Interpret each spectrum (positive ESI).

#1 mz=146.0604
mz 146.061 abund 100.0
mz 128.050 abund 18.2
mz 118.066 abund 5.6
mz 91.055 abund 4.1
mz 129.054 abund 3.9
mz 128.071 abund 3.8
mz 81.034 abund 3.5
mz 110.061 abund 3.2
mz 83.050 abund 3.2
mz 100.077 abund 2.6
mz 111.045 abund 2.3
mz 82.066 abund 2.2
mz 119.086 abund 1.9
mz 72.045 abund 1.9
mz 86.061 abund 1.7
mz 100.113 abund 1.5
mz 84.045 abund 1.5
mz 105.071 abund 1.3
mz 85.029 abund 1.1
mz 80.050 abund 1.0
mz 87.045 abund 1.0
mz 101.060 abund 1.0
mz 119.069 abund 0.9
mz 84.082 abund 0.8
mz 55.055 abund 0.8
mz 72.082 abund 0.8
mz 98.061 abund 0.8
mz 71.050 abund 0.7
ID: Composition C9H8NO+; not identified further. Observed at 4.0 min.
Fragment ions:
m/z 80.050 C5H6N+ loss of C4H2O
m/z 81.034 C5H5O+ loss of C4H3N
m/z 91.055 C7H7+ loss of C2HNO
m/z 118.066 C8H8N+ loss of CO
m/z 128.050 C9H6N+ loss of H2O
m/z 146.061 C9H8NO+ (precursor)

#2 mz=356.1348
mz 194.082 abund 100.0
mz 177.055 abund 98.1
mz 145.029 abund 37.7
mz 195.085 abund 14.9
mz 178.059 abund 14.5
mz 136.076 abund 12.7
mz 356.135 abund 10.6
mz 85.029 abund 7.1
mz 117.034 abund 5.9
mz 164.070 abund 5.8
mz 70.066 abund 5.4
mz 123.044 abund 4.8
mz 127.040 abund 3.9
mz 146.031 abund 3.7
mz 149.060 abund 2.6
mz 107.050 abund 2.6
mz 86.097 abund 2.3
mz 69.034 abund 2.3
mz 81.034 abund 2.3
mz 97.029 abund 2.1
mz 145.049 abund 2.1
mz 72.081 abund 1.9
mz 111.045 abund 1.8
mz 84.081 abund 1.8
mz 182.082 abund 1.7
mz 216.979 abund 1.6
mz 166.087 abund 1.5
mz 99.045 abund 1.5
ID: Likely formula C16H21NO8 ([M+H]+, ion C16H22NO8+). Observed at 4.1 min.
Fragment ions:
m/z 70.066 C4H8N+
m/z 85.029 C4H5O2+
m/z 117.034 C8H5O+
m/z 123.044 C7H7O2+
m/z 136.076 C8H10NO+
m/z 145.029 C9H5O2+
m/z 177.055 C10H9O3+ loss of C6H13NO5
m/z 194.082 C10H12NO3+ loss of C6H10O5
m/z 356.135 C16H22NO8+ (precursor)

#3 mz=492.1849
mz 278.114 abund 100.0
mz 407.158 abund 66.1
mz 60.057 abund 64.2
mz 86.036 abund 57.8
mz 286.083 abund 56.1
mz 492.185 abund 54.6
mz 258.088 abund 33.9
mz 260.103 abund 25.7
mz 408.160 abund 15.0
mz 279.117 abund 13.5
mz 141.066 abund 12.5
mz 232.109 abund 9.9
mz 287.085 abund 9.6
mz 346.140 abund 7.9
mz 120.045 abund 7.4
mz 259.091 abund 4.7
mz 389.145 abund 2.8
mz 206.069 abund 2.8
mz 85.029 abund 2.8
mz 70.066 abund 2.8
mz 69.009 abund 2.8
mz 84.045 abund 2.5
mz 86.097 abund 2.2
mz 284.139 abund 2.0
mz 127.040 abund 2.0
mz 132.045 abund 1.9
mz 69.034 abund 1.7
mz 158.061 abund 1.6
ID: No confident match or formula. Observed at 4.1 min.

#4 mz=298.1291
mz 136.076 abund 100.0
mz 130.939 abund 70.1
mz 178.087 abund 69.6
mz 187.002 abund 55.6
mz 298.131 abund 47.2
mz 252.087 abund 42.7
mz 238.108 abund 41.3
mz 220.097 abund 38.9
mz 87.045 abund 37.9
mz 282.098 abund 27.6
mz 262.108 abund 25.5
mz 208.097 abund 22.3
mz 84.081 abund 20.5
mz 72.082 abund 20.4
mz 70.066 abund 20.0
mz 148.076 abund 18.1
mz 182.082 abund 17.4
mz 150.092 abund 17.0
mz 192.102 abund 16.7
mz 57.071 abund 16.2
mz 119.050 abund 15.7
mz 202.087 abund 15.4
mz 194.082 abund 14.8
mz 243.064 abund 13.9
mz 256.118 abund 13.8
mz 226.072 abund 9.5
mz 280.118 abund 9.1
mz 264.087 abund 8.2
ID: Composition C14H20NO6+; not identified further. Observed at 4.1 min.
Fragment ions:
m/z 57.071 C4H9+
m/z 70.066 C4H8N+
m/z 72.082 C4H10N+
m/z 84.081 C5H10N+
m/z 87.045 C4H7O2+
m/z 119.050 C8H7O+ loss of C6H13NO5
m/z 136.076 C8H10NO+ loss of C6H10O5
m/z 148.076 C9H10NO+ loss of C5H10O5
m/z 150.092 C9H12NO+ loss of C5H8O5
m/z 178.087 C10H12NO2+ loss of C4H8O4
m/z 182.082 C9H12NO3+ loss of C5H8O3
m/z 192.102 C11H14NO2+ loss of C3H6O4
m/z 194.082 C10H12NO3+ loss of C4H8O3
m/z 202.087 C12H12NO2+ loss of C2H8O4
m/z 208.097 C11H14NO3+ loss of C3H6O3
m/z 226.072 C10H12NO5+ loss of C4H8O
m/z 238.108 C12H16NO4+ loss of C2H4O2
m/z 252.087 C12H14NO5+ loss of C2H6O
m/z 262.108 C14H16NO4+ loss of 2 H2O
m/z 264.087 C13H14NO5+ loss of CH6O
m/z 282.098 C13H16NO6+ loss of CH4
m/z 298.131 C14H20NO6+ (precursor)
Candidates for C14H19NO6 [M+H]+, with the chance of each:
COc1ccc(C=NC2C(O)OC(CO)C(O)C2O)cc1: 0.12
something else: 0.88

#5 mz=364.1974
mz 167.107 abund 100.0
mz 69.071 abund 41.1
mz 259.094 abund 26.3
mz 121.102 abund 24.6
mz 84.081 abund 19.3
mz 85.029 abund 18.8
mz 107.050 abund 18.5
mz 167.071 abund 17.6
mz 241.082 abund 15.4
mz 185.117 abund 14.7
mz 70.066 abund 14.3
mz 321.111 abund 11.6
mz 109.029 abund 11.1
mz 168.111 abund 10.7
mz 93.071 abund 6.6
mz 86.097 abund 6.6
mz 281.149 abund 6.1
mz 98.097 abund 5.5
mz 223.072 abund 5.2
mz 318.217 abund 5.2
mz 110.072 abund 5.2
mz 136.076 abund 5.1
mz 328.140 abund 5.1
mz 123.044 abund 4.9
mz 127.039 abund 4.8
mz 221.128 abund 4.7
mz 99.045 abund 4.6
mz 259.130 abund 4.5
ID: Likely formula C16H26O8 ([M+NH4]+, ion C16H30NO8+). Observed at 4.1 min.
Fragment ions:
m/z 69.071 C5H9+
m/z 85.029 C4H5O2+
m/z 93.071 C7H9+
m/z 99.045 C5H7O2+
m/z 107.050 C7H7O+
m/z 109.029 C6H5O2+
m/z 121.102 C9H13+
m/z 123.044 C7H7O2+
m/z 127.039 C6H7O3+
m/z 167.071 C9H11O3+ loss of C7H19NO5
m/z 167.107 C10H15O2+ loss of C6H15NO6

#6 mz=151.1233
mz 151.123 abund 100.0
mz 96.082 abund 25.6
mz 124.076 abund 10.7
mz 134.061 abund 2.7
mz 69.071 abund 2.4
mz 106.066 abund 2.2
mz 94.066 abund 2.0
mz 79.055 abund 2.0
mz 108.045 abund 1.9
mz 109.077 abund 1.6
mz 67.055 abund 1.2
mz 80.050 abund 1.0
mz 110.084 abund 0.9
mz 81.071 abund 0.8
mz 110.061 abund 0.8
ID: Composition C9H15N2+; not identified further. Observed at 4.1 min.
Fragment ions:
m/z 67.055 C5H7+ loss of C4H8N2
m/z 69.071 C5H9+ loss of C4H6N2
m/z 79.055 C6H7+ loss of C3H8N2
m/z 80.050 C5H6N+ loss of C4H9N
m/z 94.066 C6H8N+ loss of C3H7N
m/z 96.082 C6H10N+ loss of C3H5N
m/z 106.066 C7H8N+ loss of C2H7N
m/z 109.077 C6H9N2+ loss of C3H6
m/z 151.123 C9H15N2+ (precursor)

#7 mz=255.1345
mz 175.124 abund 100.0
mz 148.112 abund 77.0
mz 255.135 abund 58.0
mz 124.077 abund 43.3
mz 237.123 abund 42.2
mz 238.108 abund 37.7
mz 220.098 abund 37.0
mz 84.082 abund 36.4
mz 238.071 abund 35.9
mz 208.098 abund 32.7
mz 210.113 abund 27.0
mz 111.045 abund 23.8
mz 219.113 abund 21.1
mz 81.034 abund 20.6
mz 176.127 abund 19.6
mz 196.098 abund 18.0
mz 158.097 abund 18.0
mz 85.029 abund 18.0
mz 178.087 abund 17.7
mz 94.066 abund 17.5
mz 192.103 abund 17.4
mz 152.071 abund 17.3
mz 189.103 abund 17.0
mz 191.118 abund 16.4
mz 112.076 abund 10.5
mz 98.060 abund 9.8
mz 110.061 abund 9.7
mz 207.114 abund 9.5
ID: Ion formula probably C12H19N2O4+. Observed at 4.1 min.
Fragment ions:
m/z 81.034 C5H5O+ loss of C7H14N2O3
m/z 84.082 C5H10N+ loss of C7H9NO4
m/z 85.029 C4H5O2+ loss of C8H14N2O2
m/z 94.066 C6H8N+ loss of C6H11NO4
m/z 98.060 C5H8NO+ loss of C7H11NO3
m/z 110.061 C6H8NO+ loss of C6H11NO3
m/z 111.045 C6H7O2+ loss of C6H12N2O2
m/z 112.076 C6H10NO+ loss of C6H9NO3
m/z 124.077 C7H10NO+ loss of C5H9NO3
m/z 148.112 C10H14N+ loss of C2H5NO4
m/z 152.071 C8H10NO2+ loss of C4H9NO2
m/z 158.097 C11H12N+ loss of CH7NO4
m/z 175.124 C11H15N2+ loss of CH4O4
m/z 178.087 C10H12NO2+ loss of C2H7NO2
m/z 189.103 C11H13N2O+ loss of CH6O3
m/z 191.118 C11H15N2O+ loss of CH2O2 + H2O
m/z 192.103 C11H14NO2+ loss of CH5NO2
m/z 196.098 C10H14NO3+ loss of C2H5NO
m/z 207.114 C11H15N2O2+ loss of CH4O2
m/z 208.098 C11H14NO3+ loss of CH5NO
m/z 210.113 C11H16NO3+ loss of CH3NO
m/z 219.113 C12H15N2O2+ loss of 2 H2O
m/z 220.098 C12H14NO3+ loss of H2O + NH3
m/z 238.108 C12H16NO4+ loss of NH3
m/z 255.135 C12H19N2O4+ (precursor)

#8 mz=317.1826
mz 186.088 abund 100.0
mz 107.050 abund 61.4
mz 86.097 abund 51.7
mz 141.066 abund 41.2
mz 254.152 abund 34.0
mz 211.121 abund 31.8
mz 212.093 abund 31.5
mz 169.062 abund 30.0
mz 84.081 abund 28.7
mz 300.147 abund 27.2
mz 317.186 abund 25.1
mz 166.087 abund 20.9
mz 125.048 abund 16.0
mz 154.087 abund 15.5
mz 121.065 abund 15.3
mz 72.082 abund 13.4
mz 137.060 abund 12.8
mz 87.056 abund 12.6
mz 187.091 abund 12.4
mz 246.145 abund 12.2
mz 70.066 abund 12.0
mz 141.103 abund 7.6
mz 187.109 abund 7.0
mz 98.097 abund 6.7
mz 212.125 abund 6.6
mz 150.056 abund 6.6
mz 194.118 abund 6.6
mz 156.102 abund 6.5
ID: Likely formula C13H24N4O5 ([M+H]+, ion C13H25N4O5+). Observed at 4.1 min.
Fragment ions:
m/z 70.066 C4H8N+
m/z 72.082 C4H10N+
m/z 84.081 C5H10N+
m/z 86.097 C5H12N+
m/z 87.056 C3H7N2O+
m/z 98.097 C6H12N+
m/z 107.050 C7H7O+
m/z 121.065 C8H9O+ loss of C5H16N4O4
m/z 125.048 C6H7NO2+•
m/z 137.060 C8H9O2+ loss of C5H16N4O3
m/z 141.066 C6H9N2O2+ loss of C7H16N2O3
m/z 141.103 C7H13N2O+ loss of C6H12N2O4
m/z 150.056 C8H8NO2+ loss of C5H17N3O3
m/z 154.087 C8H12NO2+ loss of C5H13N3O3
m/z 156.102 C8H14NO2+ loss of C5H11N3O3
m/z 166.087 C9H12NO2+ loss of C4H13N3O3
m/z 169.062 C7H9N2O3+ loss of C6H16N2O2
m/z 186.088 C7H12N3O3+ loss of C6H13NO2
m/z 187.109 C8H15N2O3+ loss of C5H10N2O2
m/z 194.118 C11H16NO2+ loss of C2H9N3O3
m/z 211.121 C9H15N4O2+ loss of C4H10O3
m/z 212.093 C10H14NO4+ loss of C3H11N3O
m/z 254.152 C12H20N3O3+ loss of CH5NO2
m/z 317.186 C13H25N4O5+ (precursor)
Candidates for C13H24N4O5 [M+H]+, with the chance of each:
Ala-Asn-Ile, CCC(C)C(NC(=O)C(CC(N)=O)NC(=O)C(C)N)C(=O)O: 0.12
something else: 0.88

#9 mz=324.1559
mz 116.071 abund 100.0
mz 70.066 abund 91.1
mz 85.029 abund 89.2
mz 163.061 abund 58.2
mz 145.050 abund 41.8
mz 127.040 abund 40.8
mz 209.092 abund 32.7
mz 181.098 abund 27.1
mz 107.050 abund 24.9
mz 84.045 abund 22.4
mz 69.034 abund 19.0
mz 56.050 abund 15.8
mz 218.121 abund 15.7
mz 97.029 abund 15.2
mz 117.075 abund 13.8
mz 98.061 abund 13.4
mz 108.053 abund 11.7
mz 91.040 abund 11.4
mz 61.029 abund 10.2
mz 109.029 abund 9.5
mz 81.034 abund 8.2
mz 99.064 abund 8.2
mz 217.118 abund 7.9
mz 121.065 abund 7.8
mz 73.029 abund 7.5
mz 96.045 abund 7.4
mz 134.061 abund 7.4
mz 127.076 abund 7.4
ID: Likely formula C15H21N3O5 ([M+H]+, ion C15H22N3O5+). Observed at 4.2 min.
Fragment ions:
m/z 56.050 C3H6N+
m/z 61.029 C2H5O2+
m/z 69.034 C4H5O+
m/z 70.066 C4H8N+
m/z 73.029 C3H5O2+
m/z 81.034 C5H5O+
m/z 84.045 C4H6NO+
m/z 85.029 C4H5O2+
m/z 91.040 C3H7O3+
m/z 96.045 C5H6NO+
m/z 97.029 C5H5O2+
m/z 98.061 C5H8NO+
m/z 107.050 C7H7O+
m/z 109.029 C6H5O2+
m/z 116.071 C5H10NO2+
m/z 121.065 C8H9O+
m/z 127.040 C6H7O3+ loss of C9H15N3O2
m/z 127.076 C7H11O2+ loss of C8H11N3O3
m/z 134.061 C8H8NO+ loss of C7H14N2O4
m/z 145.050 C6H9O4+ loss of C9H13N3O
m/z 163.061 C6H11O5+ loss of C9H11N3
m/z 181.098 C9H13N2O2+ loss of C6H9NO3
m/z 209.092 C10H13N2O3+ loss of C5H9NO2
Candidates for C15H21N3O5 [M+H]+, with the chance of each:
O=C1CCC(C(=O)N2CCCC2C(=O)N2CCCC2C(=O)O)N1 (in silico): 0.17
something else: 0.83

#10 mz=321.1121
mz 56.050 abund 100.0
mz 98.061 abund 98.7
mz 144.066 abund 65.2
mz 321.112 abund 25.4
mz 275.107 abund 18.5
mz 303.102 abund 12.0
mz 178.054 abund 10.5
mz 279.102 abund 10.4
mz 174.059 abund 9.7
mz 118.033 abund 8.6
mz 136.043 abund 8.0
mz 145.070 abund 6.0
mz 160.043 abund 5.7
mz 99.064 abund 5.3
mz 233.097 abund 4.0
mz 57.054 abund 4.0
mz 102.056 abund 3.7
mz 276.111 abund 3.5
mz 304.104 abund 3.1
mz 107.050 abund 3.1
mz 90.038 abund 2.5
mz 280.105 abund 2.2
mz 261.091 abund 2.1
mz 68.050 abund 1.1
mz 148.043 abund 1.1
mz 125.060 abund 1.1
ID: Likely formula C12H20N2O6S ([M+H]+, ion C12H21N2O6S+). Likely class: Carboxylic acids and derivatives. Observed at 4.2 min.
Fragment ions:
m/z 56.050 C3H6N+
m/z 98.061 C5H8NO+
m/z 118.033 C4H8NOS+
m/z 136.043 C4H10NO2S+ loss of C8H11NO4
m/z 144.066 C6H10NO3+ loss of C6H11NO3S
m/z 160.043 C6H10NO2S+ loss of C6H11NO4
m/z 174.059 C7H12NO2S+ loss of C5H9NO4
m/z 178.054 C6H12NO3S+ loss of C6H9NO3
m/z 233.097 C9H17N2O3S+ loss of C3H4O3
m/z 275.107 C11H19N2O4S+ loss of CH2O2
m/z 279.102 C10H19N2O5S+ loss of C2H2O
m/z 303.102 C12H19N2O5S+ loss of H2O
m/z 321.112 C12H21N2O6S+ (precursor)
Candidates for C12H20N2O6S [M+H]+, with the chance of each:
CC(O)=NC(CCSCCC(N=C(C)O)C(=O)O)C(=O)O (in silico): 0.14
something else: 0.86

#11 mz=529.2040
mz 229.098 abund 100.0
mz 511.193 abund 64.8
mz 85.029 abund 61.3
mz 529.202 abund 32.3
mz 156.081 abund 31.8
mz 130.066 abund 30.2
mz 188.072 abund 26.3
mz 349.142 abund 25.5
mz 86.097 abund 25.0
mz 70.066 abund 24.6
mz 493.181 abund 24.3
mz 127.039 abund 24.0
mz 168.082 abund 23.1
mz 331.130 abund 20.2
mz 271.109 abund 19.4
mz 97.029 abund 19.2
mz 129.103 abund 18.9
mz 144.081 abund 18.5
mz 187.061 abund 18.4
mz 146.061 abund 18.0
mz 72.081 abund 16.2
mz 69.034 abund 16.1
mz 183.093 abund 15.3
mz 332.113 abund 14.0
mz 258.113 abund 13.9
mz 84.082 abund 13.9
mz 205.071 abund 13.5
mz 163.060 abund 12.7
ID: Likely formula C23H32N2O12 ([M+H]+, ion C23H33N2O12+). Observed at 4.2 min.
Fragment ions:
m/z 69.034 C4H5O+
m/z 70.066 C4H8N+
m/z 72.081 C4H10N+
m/z 84.082 C5H10N+
m/z 85.029 C4H5O2+
m/z 86.097 C5H12N+
m/z 97.029 C5H5O2+
m/z 127.039 C6H7O3+
m/z 129.103 C6H13N2O+
m/z 130.066 C9H8N+
m/z 144.081 C10H10N+
m/z 146.061 C9H8NO+
m/z 156.081 C11H10N+
m/z 163.060 C6H11O5+
m/z 168.082 C12H10N+
m/z 183.093 C12H11N2+
m/z 187.061 C8H11O5+
m/z 188.072 C11H10NO2+
m/z 205.071 C8H13O6+
m/z 229.098 C13H13N2O2+
m/z 258.113 C15H16NO3+
m/z 271.109 C15H15N2O3+
m/z 331.130 C17H19N2O5+ loss of C6H14O7
m/z 332.113 C14H20O9+•
m/z 349.142 C17H21N2O6+ loss of C6H12O6
m/z 529.202 C23H33N2O12+ (precursor)

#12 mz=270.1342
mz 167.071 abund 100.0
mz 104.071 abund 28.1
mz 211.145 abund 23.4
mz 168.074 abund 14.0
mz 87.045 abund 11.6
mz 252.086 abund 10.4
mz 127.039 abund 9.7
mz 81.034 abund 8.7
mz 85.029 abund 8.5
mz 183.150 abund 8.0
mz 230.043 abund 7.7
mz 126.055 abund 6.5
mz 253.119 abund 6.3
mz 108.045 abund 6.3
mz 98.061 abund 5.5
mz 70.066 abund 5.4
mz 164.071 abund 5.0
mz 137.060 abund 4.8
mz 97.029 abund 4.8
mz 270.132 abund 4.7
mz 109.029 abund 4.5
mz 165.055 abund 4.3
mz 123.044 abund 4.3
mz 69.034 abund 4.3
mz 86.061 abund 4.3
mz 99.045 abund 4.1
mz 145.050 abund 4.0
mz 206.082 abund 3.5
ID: Likely formula C13H19NO5 ([M+H]+, ion C13H20NO5+). Observed at 4.2 min.
Fragment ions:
m/z 69.034 C4H5O+
m/z 70.066 C4H8N+
m/z 81.034 C5H5O+ loss of C8H15NO4
m/z 85.029 C4H5O2+ loss of C9H15NO3
m/z 86.061 C4H8NO+ loss of C9H12O4
m/z 87.045 C4H7O2+ loss of C9H13NO3
m/z 97.029 C5H5O2+ loss of C8H15NO3
m/z 98.061 C5H8NO+ loss of C8H12O4
m/z 99.045 C5H7O2+ loss of C8H13NO3
m/z 104.071 C4H10NO2+ loss of C9H10O3
m/z 108.045 C6H6NO+ loss of C7H14O4
m/z 109.029 C6H5O2+ loss of C7H15NO3
m/z 123.044 C7H7O2+ loss of C6H13NO3
m/z 126.055 C6H8NO2+ loss of C7H12O3
m/z 127.039 C6H7O3+ loss of C7H13NO2
m/z 137.060 C8H9O2+ loss of C5H11NO3
m/z 164.071 C9H10NO2+ loss of C4H10O3
m/z 165.055 C9H9O3+ loss of C4H11NO2
m/z 167.071 C9H11O3+ loss of C4H9NO2
m/z 270.132 C13H20NO5+ (precursor)

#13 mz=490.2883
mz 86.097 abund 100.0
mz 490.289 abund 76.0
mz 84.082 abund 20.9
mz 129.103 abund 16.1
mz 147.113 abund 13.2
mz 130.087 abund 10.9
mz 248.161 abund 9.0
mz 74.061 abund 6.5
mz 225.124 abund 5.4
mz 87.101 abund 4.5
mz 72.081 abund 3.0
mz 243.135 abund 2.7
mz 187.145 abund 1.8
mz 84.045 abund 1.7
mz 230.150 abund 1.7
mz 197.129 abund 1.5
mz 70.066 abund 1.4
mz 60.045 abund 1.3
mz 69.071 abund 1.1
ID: Composition C21H40N5O8+; not identified further. Likely class: Polypeptides. Observed at 4.2 min.
Fragment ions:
m/z 74.061 C3H8NO+
m/z 84.082 C5H10N+
m/z 86.097 C5H12N+
m/z 129.103 C6H13N2O+
m/z 130.087 C6H12NO2+
m/z 147.113 C6H15N2O2+
m/z 248.161 C10H22N3O4+
m/z 490.289 C21H40N5O8+ (precursor)

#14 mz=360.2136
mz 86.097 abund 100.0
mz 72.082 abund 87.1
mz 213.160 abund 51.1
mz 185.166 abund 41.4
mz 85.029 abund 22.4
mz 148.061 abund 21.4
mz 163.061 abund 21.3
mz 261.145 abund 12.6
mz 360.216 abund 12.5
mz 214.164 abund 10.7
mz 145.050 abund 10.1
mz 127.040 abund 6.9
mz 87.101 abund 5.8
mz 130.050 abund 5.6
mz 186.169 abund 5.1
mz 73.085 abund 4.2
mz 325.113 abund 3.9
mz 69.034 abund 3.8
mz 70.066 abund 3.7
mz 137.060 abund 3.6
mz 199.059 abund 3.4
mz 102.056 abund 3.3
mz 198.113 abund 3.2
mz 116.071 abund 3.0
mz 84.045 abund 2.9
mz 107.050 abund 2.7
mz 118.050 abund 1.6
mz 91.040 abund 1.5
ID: Likely formula C16H29N3O6 ([M+H]+, ion C16H30N3O6+). Likely class: Polypeptides. Observed at 4.2 min.
Fragment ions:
m/z 72.082 C4H10N+
m/z 85.029 C4H5O2+
m/z 86.097 C5H12N+
m/z 127.040 C6H7O3+
m/z 130.050 C5H8NO3+
m/z 145.050 C6H9O4+
m/z 148.061 C5H10NO4+
m/z 163.061 C6H11O5+ loss of C10H19N3O
m/z 185.166 C10H21N2O+ loss of C6H9NO5
m/z 213.160 C11H21N2O2+ loss of C5H9NO4
m/z 360.216 C16H30N3O6+ (precursor)
Candidates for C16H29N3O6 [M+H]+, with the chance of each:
Ile-Val-Glu, CCC(C)C(N)C(=O)NC(C(=O)NC(CCC(=O)O)C(=O)O)C(C)C: 0.48
Leu-Val-Glu, CC(C)CC(N)C(=O)NC(C(=O)NC(CCC(=O)O)C(=O)O)C(C)C: 0.06
Val-Ile-Glu, CCC(C)C(NC(=O)C(N)C(C)C)C(=O)NC(CCC(=O)O)C(=O)O: 0.04
something else: 0.42

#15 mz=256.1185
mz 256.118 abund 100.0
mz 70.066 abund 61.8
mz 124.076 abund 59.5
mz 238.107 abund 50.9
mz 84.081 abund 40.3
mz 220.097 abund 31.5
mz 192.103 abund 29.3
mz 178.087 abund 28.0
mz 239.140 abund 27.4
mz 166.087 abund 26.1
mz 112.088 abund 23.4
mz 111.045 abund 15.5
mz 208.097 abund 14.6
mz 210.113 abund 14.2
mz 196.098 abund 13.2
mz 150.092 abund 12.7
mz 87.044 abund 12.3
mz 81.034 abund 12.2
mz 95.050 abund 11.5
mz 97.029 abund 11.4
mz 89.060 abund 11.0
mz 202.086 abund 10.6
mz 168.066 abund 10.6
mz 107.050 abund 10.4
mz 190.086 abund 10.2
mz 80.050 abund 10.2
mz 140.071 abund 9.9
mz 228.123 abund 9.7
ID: Composition C12H18NO5+; not identified further. Observed at 4.2 min.
Fragment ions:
m/z 70.066 C4H8N+ loss of C8H10O5
m/z 80.050 C5H6N+ loss of C7H12O5
m/z 81.034 C5H5O+ loss of C7H13NO4
m/z 84.081 C5H10N+ loss of C7H8O5
m/z 87.044 C4H7O2+ loss of C8H11NO3
m/z 89.060 C4H9O2+ loss of C8H9NO3
m/z 95.050 C6H7O+ loss of C6H11NO4
m/z 97.029 C5H5O2+ loss of C7H13NO3
m/z 107.050 C7H7O+ loss of C5H11NO4
m/z 111.045 C6H7O2+ loss of C6H11NO3
m/z 124.076 C7H10NO+ loss of C5H8O4
m/z 140.071 C7H10NO2+ loss of C5H8O3
m/z 150.092 C9H12NO+ loss of C3H6O4
m/z 166.087 C9H12NO2+ loss of C3H6O3
m/z 168.066 C8H10NO3+ loss of C4H8O2
m/z 178.087 C10H12NO2+ loss of C2H6O3
m/z 192.103 C11H14NO2+ loss of CH2O2 + H2O
m/z 196.098 C10H14NO3+ loss of C2H4O2
m/z 210.113 C11H16NO3+ loss of CH2O2
m/z 228.123 C11H18NO4+ loss of CO
m/z 256.118 C12H18NO5+ (precursor)

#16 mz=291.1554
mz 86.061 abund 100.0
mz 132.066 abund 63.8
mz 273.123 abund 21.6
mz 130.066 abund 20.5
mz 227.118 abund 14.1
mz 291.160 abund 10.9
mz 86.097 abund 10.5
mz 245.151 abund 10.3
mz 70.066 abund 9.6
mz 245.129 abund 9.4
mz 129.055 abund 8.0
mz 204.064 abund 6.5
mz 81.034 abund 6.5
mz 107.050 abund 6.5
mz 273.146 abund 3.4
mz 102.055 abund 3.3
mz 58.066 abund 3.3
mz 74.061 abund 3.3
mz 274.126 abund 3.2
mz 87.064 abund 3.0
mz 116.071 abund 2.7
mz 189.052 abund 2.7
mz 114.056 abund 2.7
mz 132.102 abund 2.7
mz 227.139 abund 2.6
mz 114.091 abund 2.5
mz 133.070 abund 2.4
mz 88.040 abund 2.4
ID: Likely formula C12H22N2O6 ([M+H]+, ion C12H23N2O6+). Likely class: Carboxylic acids and derivatives. Observed at 4.2 min.
Fragment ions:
m/z 70.066 C4H8N+
m/z 81.034 C5H5O+
m/z 86.061 C4H8NO+
m/z 86.097 C5H12N+
m/z 107.050 C7H7O+ loss of C5H16N2O5
m/z 129.055 C6H9O3+ loss of C6H14N2O3
m/z 130.066 C9H8N+ loss of C3H15NO6
m/z 132.066 C5H10NO3+ loss of C7H13NO3
m/z 245.151 C11H21N2O4+ loss of CH2O2
m/z 291.160 C12H23N2O6+ (precursor)

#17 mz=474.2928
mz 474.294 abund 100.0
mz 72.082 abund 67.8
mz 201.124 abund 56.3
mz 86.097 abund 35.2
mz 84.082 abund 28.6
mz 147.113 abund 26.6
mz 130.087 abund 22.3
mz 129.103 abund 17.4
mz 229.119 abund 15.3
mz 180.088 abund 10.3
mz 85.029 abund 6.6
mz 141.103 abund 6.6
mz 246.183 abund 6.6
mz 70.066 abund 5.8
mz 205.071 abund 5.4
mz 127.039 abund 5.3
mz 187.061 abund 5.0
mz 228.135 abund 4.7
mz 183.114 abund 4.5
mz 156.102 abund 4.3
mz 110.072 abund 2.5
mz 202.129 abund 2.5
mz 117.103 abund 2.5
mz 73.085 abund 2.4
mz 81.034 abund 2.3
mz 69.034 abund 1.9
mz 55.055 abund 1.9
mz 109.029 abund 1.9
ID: Composition C21H40N5O7+; not identified further. Likely class: Polypeptides. Observed at 4.3 min.
Fragment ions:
m/z 70.066 C4H8N+
m/z 72.082 C4H10N+
m/z 84.082 C5H10N+
m/z 85.029 C4H5O2+
m/z 86.097 C5H12N+
m/z 127.039 C6H7O3+
m/z 129.103 C6H13N2O+
m/z 130.087 C6H12NO2+
m/z 141.103 C7H13N2O+
m/z 147.113 C6H15N2O2+
m/z 156.102 C8H14NO2+
m/z 183.114 C9H15N2O2+
m/z 187.061 C8H11O5+
m/z 201.124 C9H17N2O3+
m/z 205.071 C8H13O6+
m/z 228.135 C10H18N3O3+
m/z 229.119 C10H17N2O4+
m/z 246.183 C11H24N3O3+
m/z 474.294 C21H40N5O7+ (precursor)

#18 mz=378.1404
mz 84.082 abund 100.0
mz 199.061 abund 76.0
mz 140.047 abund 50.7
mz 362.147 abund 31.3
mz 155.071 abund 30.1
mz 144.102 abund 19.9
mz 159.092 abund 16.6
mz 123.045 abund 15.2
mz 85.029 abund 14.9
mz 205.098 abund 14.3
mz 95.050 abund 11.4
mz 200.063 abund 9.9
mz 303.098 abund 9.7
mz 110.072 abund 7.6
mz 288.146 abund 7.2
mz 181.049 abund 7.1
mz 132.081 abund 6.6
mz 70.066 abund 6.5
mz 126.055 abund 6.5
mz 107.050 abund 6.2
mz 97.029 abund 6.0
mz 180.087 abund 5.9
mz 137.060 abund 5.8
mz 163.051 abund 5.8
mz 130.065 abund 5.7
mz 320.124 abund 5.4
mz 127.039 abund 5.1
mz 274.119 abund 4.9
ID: Composition C15H24NO10+; not identified further. Likely class: Tannins. Observed at 4.3 min.
Fragment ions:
m/z 85.029 C4H5O2+
m/z 95.050 C6H7O+
m/z 97.029 C5H5O2+
m/z 107.050 C7H7O+
m/z 123.045 C7H7O2+
m/z 127.039 C6H7O3+
m/z 137.060 C8H9O2+
m/z 140.047 C7H8O3+•
m/z 155.071 C8H11O3+
m/z 180.087 C6H14NO5+ loss of C9H10O5
m/z 199.061 C9H11O5+ loss of C6H13NO5
m/z 288.146 C13H22NO6+ loss of C2H2O4

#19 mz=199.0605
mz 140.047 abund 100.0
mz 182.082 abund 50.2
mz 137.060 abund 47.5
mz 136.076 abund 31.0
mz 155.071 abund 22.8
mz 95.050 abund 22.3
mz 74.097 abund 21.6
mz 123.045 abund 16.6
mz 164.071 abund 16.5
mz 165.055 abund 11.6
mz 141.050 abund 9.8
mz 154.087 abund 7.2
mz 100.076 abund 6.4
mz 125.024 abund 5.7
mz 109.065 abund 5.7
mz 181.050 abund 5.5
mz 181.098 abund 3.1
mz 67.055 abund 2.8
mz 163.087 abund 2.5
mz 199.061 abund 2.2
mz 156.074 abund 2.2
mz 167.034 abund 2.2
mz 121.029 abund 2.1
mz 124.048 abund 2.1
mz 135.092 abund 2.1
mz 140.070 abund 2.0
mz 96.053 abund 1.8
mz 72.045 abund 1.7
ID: Likely formula C9H10O5 ([M+H]+, ion C9H11O5+). Likely class: Benzene and substituted derivatives. Observed at 4.3 min.
Fragment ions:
m/z 95.050 C6H7O+ loss of C3H4O4
m/z 109.065 C7H9O+ loss of C2H2O4
m/z 123.045 C7H7O2+ loss of C2H4O3
m/z 125.024 C6H5O3+ loss of C3H6O2
m/z 137.060 C8H9O2+ loss of CH2O3
m/z 140.047 C7H8O3+•
m/z 155.071 C8H11O3+ loss of CO2
m/z 181.050 C9H9O4+ loss of H2O
m/z 199.061 C9H11O5+ (precursor)
Candidates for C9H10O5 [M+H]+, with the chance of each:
Syringic acid, COc1cc(C(=O)O)cc(OC)c1O: 0.14
3-Hydroxy-4,5-dimethoxybenzoic acid, COc1cc(C(=O)O)cc(O)c1OC: 0.08
something else: 0.78

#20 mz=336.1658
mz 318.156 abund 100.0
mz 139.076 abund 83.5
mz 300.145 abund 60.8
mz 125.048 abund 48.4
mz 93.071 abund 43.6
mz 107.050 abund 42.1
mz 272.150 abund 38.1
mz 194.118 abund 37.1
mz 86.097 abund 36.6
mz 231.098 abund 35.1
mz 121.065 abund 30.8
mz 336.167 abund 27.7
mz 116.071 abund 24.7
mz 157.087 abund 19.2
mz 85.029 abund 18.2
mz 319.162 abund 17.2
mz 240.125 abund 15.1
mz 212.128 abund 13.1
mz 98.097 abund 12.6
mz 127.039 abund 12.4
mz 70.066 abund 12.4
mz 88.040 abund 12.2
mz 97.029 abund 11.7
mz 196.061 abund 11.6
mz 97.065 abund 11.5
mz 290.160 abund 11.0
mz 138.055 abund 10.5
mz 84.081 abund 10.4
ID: Likely formula C14H25NO8 ([M+H]+, ion C14H26NO8+). Observed at 4.4 min.
Fragment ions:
m/z 70.066 C4H8N+
m/z 84.081 C5H10N+
m/z 85.029 C4H5O2+
m/z 86.097 C5H12N+
m/z 88.040 C3H6NO2+
m/z 93.071 C7H9+
m/z 97.029 C5H5O2+
m/z 97.065 C6H9O+
m/z 98.097 C6H12N+
m/z 107.050 C7H7O+
m/z 116.071 C5H10NO2+
m/z 121.065 C8H9O+
m/z 125.048 C6H7NO2+•
m/z 127.039 C6H7O3+
m/z 138.055 C7H8NO2+ loss of C7H18O6
m/z 139.076 C8H11O2+ loss of C6H15NO6
m/z 157.087 C8H13O3+ loss of C6H13NO5
m/z 194.118 C11H16NO2+ loss of C3H10O6
m/z 240.125 C12H18NO4+ loss of C2H8O4
m/z 272.150 C13H22NO5+ loss of CH2O2 + H2O
m/z 300.145 C14H22NO6+ loss of 2 H2O
m/z 318.156 C14H24NO7+ loss of H2O
m/z 336.167 C14H26NO8+ (precursor)

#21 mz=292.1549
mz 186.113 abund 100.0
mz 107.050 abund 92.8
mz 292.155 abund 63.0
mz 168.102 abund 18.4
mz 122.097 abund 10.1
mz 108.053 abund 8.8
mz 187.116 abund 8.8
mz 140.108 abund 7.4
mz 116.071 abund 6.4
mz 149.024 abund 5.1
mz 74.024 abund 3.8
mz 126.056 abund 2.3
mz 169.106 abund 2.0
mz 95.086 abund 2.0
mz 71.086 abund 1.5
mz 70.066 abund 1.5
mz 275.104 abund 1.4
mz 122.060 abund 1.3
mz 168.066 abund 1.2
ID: Likely formula C16H21NO4 ([M+H]+, ion C16H22NO4+). Likely class: Carboxylic acids and derivatives. Observed at 4.4 min.
Fragment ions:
m/z 107.050 C7H7O+ loss of C9H15NO3
m/z 116.071 C5H10NO2+ loss of C11H12O2
m/z 122.097 C8H12N+ loss of C8H10O4
m/z 140.108 C8H14NO+ loss of C8H8O3
m/z 149.024 C8H5O3+ loss of C8H17NO
m/z 168.102 C9H14NO2+ loss of C7H8O2
m/z 186.113 C9H16NO3+ loss of C7H6O
m/z 292.155 C16H22NO4+ (precursor)

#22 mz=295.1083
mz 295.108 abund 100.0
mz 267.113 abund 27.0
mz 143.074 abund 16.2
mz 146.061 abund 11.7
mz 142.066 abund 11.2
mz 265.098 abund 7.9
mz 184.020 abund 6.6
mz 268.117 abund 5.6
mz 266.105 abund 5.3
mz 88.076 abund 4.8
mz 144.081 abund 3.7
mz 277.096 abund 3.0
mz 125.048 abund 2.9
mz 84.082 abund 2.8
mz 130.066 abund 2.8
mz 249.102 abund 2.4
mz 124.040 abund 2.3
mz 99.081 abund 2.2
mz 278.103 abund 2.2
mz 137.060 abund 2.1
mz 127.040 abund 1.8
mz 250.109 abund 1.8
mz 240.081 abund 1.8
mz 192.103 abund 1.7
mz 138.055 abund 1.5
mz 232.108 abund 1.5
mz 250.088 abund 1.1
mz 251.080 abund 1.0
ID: Likely formula C17H14N2O3 ([M+H]+, ion C17H15N2O3+). Observed at 4.4 min.
Fragment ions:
m/z 124.040 C6H6NO2+ loss of C11H9NO
m/z 125.048 C6H7NO2+•
m/z 127.040 C6H7O3+ loss of C11H8N2
m/z 130.066 C9H8N+ loss of C8H7NO3
m/z 137.060 C8H9O2+ loss of C9H6N2O
m/z 138.055 C7H8NO2+ loss of C10H7NO
m/z 142.066 C10H8N+ loss of C7H7NO3
m/z 143.074 C10H9N+•
m/z 144.081 C10H10N+ loss of C7H5NO3
m/z 146.061 C9H8NO+ loss of C8H7NO2
m/z 265.098 C16H13N2O2+ loss of CH2O
m/z 267.113 C16H15N2O2+ loss of CO
m/z 295.108 C17H15N2O3+ (precursor)

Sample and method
Species: Cyrtopodium glutiniferum
MS platform: Q Exactive Plus
Preparation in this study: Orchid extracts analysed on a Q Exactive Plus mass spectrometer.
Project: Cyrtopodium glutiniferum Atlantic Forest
